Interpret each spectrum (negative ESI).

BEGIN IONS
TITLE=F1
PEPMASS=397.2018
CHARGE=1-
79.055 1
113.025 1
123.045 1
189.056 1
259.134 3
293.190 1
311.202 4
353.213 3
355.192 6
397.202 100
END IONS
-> The ion is C24H29O5-. Confidence 1.00.
Fragment ions: 79.055 C6H7-; 113.025 C5H5O3-; 123.045 C7H7O2-; 189.056 C11H9O3-; 259.134 C16H19O3-; 311.202 C21H27O2- (C3H2O3 lost); 353.213 C23H29O3- (CO2 lost); 355.192 C22H27O4- (C2H2O lost); 397.202 precursor

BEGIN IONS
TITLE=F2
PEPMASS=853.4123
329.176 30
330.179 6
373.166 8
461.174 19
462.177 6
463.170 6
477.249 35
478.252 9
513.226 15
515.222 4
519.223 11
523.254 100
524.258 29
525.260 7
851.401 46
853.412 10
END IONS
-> Unknown.

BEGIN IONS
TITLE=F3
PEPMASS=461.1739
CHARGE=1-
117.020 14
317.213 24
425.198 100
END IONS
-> Likely formula C25H31ClO6 ([M-H]-, ion C25H30ClO6-). Confidence 0.90.
Fragment ions: 117.020 C4H5O4-; 425.198 C25H29O6- (HCl lost)

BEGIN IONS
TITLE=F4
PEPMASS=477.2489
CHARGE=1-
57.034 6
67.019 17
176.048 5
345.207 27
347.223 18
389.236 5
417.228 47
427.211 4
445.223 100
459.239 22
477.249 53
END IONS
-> The ion is C26H37O8-. Confidence 1.00.
Fragment ions: 57.034 C3H5O-; 67.019 C4H3O-; 345.207 C21H29O4-; 347.223 C21H31O4-; 417.228 C24H33O6- (C2H4O2 lost); 445.223 C25H33O7- (CH4O lost); 459.239 C26H35O7- (H2O lost); 477.249 precursor

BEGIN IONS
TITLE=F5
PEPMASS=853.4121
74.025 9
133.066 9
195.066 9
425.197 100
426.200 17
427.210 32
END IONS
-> No annotation.
